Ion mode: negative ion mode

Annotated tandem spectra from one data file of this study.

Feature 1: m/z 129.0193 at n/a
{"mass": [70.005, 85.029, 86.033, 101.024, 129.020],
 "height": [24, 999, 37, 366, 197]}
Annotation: Ion C5H5O4-, likely [M-H]- of C5H6O4; structure open.
Ranked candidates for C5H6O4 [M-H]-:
0.42 Citraconic acid, CC(=CC(=O)O)C(=O)O
0.07 2-methyl-3,4-dioxobutanoic acid, CC(C(=O)O)C(=O)C=O
0.04 O=C1CCC(C(=O)O)O1
0.04 2,5-dioxopentanoic acid, O=CCCC(=O)C(=O)O
0.43 none of these
Annotated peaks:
85.029: C4H5O2-
101.024: C4H5O3-
129.020: C5H5O4- (precursor)

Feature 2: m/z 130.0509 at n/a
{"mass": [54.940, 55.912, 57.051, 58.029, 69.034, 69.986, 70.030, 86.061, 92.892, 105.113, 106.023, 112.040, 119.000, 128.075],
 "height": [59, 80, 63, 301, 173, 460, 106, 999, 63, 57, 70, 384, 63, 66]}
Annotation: Ion formula C5H8NO3-; adduct and structure open.
Annotated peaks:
58.029: C2H4NO-
69.034: C4H5O-
70.030: C3H4NO-
86.061: C4H8NO-
112.040: C5H6NO2-

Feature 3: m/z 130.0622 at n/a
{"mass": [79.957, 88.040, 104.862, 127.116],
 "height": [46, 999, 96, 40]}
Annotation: Ion C4H8N3O2-, likely [M-H]- of C4H9N3O2; structure open.
Ranked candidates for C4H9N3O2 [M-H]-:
0.36 Creatine, CN(CC(=O)O)C(=N)N
0.03 3-Guanidinopropionic acid, NC(N)=NCCC(=O)O
0.03 2-carbamimidamidopropanoic acid, CC(NC(=N)N)C(=O)O
0.58 none of these
Annotated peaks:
88.040: C3H6NO2-

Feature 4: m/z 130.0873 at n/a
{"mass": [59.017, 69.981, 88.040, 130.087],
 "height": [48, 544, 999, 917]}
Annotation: Ion C6H12NO2-, likely [M-H]- of C6H13NO2; structure open.
Annotated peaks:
88.040: C3H6NO2-
130.087: C6H12NO2- (precursor)

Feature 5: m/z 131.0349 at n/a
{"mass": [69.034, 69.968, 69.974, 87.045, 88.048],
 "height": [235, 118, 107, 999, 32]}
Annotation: Ion C5H7O4-, likely [M-H]- of C5H8O4; structure open.
Ranked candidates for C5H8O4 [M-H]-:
0.14 2-hydroxy-2-methyl-3-oxobutanoic acid, CC(=O)C(C)(O)C(=O)O
0.09 Glutaric acid, O=C(O)CCCC(=O)O
0.07 Methylsuccinic acid, CC(CC(=O)O)C(=O)O
0.06 Dimethylmalonic acid, CC(C)(C(=O)O)C(=O)O
0.64 none of these
Annotated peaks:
69.034: C4H5O-
87.045: C4H7O2-

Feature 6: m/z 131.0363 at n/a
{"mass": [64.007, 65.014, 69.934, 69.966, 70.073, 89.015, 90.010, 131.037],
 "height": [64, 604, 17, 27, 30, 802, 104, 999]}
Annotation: Ion formula C6H3N4-; adduct and structure open. Likely class: Organonitrogen compounds.
Annotated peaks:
65.014: C3HN2-
90.010: C4N3-
131.037: C6H3N4- (precursor)

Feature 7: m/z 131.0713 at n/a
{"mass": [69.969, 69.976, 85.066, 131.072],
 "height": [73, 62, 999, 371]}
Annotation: Ion formula C6H11O3-; adduct and structure open.
Annotated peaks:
85.066: C5H9O-
131.072: C6H11O3- (precursor)

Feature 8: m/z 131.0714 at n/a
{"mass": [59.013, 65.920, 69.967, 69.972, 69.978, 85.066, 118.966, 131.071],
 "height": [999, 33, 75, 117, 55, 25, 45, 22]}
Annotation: Ion formula C6H11O3-; adduct and structure open.
Annotated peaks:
59.013: C2H3O2-
131.071: C6H11O3- (precursor)

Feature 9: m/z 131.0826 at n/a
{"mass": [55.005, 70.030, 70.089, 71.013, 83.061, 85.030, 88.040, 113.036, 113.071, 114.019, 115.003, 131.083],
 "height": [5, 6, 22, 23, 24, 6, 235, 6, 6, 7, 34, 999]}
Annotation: Ion C5H11N2O2-, likely [M-H]- of C5H12N2O2; structure open. Likely class: Carboxylic acids and derivatives.
Ranked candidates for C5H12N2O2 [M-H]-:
0.46 2-(1-aminoethylamino)propanoic acid, CC(N)NC(C)C(=O)O
0.10 2,4-diaminopentanoic acid, CC(N)CC(N)C(=O)O
0.05 Ornithine, NCCCC(N)C(=O)O
0.39 none of these
Annotated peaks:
71.013: C3H3O2-
83.061: C4H7N2-
88.040: C3H6NO2-
131.083: C5H11N2O2- (precursor)

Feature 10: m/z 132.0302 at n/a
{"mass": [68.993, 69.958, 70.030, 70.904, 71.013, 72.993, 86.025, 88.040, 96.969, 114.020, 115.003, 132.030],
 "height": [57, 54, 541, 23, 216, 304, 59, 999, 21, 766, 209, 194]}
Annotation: Formula only (level 4): ion C4H6NO4-; adduct uncertain.
Annotated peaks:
70.030: C3H4NO-
71.013: C3H3O2-
72.993: C2HO3-
86.025: C3H4NO2-
88.040: C3H6NO2-
114.020: C4H4NO3-
115.003: C4H3O4-
132.030: C4H6NO4- (precursor)

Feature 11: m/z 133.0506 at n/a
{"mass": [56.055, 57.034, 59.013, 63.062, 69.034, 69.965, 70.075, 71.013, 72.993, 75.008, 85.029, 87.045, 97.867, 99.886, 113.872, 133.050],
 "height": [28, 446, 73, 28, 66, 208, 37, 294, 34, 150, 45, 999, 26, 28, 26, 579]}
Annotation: Ion formula C5H9O4-; adduct and structure open.
Annotated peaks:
57.034: C3H5O-
59.013: C2H3O2-
69.034: C4H5O-
71.013: C3H3O2-
75.008: C2H3O3-
85.029: C4H5O2-
87.045: C4H7O2-
133.050: C5H9O4- (precursor)

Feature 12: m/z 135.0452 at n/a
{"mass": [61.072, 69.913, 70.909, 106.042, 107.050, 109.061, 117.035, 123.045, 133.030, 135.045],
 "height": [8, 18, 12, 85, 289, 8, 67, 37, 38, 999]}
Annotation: Ion C8H7O2-, likely [M-H]- of C8H8O2; structure open.
Ranked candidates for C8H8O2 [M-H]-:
0.36 3,4-Dihydroxystyrene, C=Cc1ccc(O)c(O)c1
0.06 4-Hydroxyphenylacetaldehyde, O=CCc1ccc(O)cc1
0.05 4-Hydroxy-3-methylbenzaldehyde, Cc1cc(C=O)ccc1O
0.04 Phenylacetic acid, O=C(O)Cc1ccccc1
0.03 7-hydroxycyclohepta-1,3,6-triene-1-carbaldehyde, O=CC1=CC=CCC=C1O
0.46 none of these
Annotated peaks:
106.042: C7H6O-•
107.050: C7H7O-
117.035: C8H5O-
135.045: C8H7O2- (precursor)

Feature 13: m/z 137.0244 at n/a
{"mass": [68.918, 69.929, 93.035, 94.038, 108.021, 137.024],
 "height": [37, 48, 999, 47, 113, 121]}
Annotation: Level 4: C7H6O3 | [M-H]-.
Annotated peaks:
93.035: C6H5O-
108.021: C6H4O2-•
137.024: C7H5O3- (precursor)

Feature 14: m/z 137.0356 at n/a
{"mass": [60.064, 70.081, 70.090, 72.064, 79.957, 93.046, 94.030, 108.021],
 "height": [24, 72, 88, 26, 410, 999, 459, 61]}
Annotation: Ion C6H5N2O2-, likely [M-H]- of C6H6N2O2; structure open.
Ranked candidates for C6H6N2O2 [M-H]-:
0.44 2-aminonicotinic acid, Nc1ncccc1C(=O)O
0.05 Urocanic acid, O=C(O)C=Cc1cnc[nH]1
0.05 6-aminonicotinic acid, Nc1ccc(C(=O)O)cn1
0.46 none of these
Annotated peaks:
93.046: C5H5N2-
94.030: C5H4NO-

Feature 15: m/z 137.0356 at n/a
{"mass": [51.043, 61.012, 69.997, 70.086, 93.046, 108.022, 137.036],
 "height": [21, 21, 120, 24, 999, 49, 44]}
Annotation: Ion C6H5N2O2-, likely [M-H]- of C6H6N2O2; structure open.
Ranked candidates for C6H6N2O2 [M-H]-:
0.35 Urocanic acid, O=C(O)C=Cc1cnc[nH]1
0.05 6-aminonicotinic acid, Nc1ccc(C(=O)O)cn1
0.04 2-aminonicotinic acid, Nc1ncccc1C(=O)O
0.56 none of these
Annotated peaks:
93.046: C5H5N2-
137.036: C6H5N2O2- (precursor)

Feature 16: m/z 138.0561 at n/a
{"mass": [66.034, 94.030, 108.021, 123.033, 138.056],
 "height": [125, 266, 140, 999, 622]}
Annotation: Ion formula C7H8NO2-; adduct and structure open.
Annotated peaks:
66.034: C4H4N-
94.030: C5H4NO-
108.021: C6H4O2-•
123.033: C6H5NO2-•
138.056: C7H8NO2- (precursor)

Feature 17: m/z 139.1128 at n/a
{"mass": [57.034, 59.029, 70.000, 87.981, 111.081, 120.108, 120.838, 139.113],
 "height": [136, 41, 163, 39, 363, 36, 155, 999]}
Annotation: Ion C9H15O-, likely [M-H]- of C9H16O; structure open.
Annotated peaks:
57.034: C3H5O-
111.081: C7H11O-
139.113: C9H15O- (precursor)

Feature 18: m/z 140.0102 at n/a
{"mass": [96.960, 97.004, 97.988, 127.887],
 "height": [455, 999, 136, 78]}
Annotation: Ion C4H2N3O3-, likely [M-H]- of C4H3N3O3; structure open.
Annotated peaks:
97.004: C3HN2O2-
97.988: C3NO3-

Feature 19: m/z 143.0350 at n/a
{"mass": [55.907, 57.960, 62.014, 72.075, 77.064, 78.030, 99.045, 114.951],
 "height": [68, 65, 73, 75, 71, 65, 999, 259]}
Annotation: Ion C6H7O4-, likely [M-H]- of C6H8O4; structure open.
Ranked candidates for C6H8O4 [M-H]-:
0.30 Lactide, CC1OC(=O)C(C)OC1=O
0.05 1,1-Cyclobutanedicarboxylic acid, O=C(O)C1(C(=O)O)CCC1
0.04 3-Methylglutaconic acid, CC(=CC(=O)O)CC(=O)O
0.61 none of these
Annotated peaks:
99.045: C5H7O2-

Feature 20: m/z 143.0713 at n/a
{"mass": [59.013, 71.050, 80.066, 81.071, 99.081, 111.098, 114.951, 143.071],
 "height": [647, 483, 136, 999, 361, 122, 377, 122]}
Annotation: Ion C7H11O3-, likely [M-H]- of C7H12O3; structure open.
Ranked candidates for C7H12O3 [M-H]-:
0.14 4-propionyl butyric acid, CCC(=O)CCCC(=O)O
0.03 5-(hydroxymethyl)-3,3-dimethyloxolan-2-one, CC1(C)CC(CO)OC1=O
0.83 none of these
Annotated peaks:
59.013: C2H3O2-
71.050: C4H7O-
81.071: C6H9-
99.081: C6H11O-
143.071: C7H11O3- (precursor)

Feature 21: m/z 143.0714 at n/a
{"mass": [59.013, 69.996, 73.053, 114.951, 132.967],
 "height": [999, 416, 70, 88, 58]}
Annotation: Ion C7H11O3-, likely [M-H]- of C7H12O3; structure open.
Annotated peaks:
59.013: C2H3O2-

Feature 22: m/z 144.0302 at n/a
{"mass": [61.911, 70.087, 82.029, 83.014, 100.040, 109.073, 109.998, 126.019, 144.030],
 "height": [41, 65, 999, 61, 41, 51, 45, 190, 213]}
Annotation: Ion C5H6NO4-, likely [M-H]- of C5H7NO4; structure open.
Ranked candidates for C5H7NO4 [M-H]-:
0.12 alpha-Ketoglutaramate, NC(=O)CCC(=O)C(=O)O
0.10 4-hydroxy-5-oxopyrrolidine-2-carboxylic acid, O=C1NC(C(=O)O)CC1O
0.78 none of these
Annotated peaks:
82.029: C4H4NO-
83.014: C4H3O2-
100.040: C4H6NO2-
126.019: C5H4NO3-
144.030: C5H6NO4- (precursor)

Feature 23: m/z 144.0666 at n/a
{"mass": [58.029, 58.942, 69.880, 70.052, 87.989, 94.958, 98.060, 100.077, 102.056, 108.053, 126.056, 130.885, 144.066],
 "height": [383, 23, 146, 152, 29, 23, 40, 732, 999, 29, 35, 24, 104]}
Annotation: Putatively 4-acetamidobutanoate (C6H11NO3, [M-H]-): CC(=O)NCCCC(=O)O. Compound class: Carboxylic acids and derivatives.
Annotated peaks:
58.029: C2H4NO-
98.060: C5H8NO-
100.077: C5H10NO-
102.056: C4H8NO2-
126.056: C6H8NO2-
144.066: C6H10NO3- (precursor)

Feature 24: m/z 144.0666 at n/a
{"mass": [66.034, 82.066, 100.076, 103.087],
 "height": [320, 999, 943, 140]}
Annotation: Ion C6H10NO3-, likely [M-H]- of C6H11NO3; structure open.
Annotated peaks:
66.034: C4H4N-
82.066: C5H8N-
100.076: C5H10NO-

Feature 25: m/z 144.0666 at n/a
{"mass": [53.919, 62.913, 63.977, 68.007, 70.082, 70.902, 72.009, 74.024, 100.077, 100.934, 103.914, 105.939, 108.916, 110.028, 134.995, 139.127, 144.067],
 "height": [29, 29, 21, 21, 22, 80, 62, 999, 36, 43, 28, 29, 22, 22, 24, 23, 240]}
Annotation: Ion C6H10NO3-, likely [M-H]- of C6H11NO3; structure open. Likely class: Carboxylic acids and derivatives.
Ranked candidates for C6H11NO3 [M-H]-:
0.16 N-butyrylglycine, CCCC(=O)NCC(=O)O
0.04 N-Isobutyrylglycine, CC(C)C(=O)NCC(=O)O
0.80 none of these
Annotated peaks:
72.009: C2H2NO2-
74.024: C2H4NO2-
144.067: C6H10NO3- (precursor)

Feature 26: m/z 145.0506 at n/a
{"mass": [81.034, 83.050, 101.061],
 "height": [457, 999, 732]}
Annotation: Ion formula C6H9O4-; adduct and structure open. Likely class: Fatty Acyls.
Annotated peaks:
81.034: C5H5O-
83.050: C5H7O-
101.061: C5H9O2-

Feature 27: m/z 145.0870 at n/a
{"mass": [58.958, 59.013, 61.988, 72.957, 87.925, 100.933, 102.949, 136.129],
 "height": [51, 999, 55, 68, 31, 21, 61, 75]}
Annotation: Ion formula C7H13O3-; adduct and structure open.
Annotated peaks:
59.013: C2H3O2-

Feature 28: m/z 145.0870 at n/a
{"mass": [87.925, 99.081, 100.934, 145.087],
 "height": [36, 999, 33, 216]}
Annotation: Ion formula C7H13O3-; adduct and structure open.
Annotated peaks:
99.081: C6H11O-
145.087: C7H13O3- (precursor)

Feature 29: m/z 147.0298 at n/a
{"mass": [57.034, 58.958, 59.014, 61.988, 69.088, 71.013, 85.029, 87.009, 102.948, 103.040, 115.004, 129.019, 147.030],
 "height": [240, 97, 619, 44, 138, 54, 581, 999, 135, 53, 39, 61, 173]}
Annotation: Ion formula C5H7O5-; adduct and structure open.
Annotated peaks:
57.034: C3H5O-
59.014: C2H3O2-
71.013: C3H3O2-
85.029: C4H5O2-
87.009: C3H3O3-
103.040: C4H7O3-
129.019: C5H5O4-
147.030: C5H7O5- (precursor)
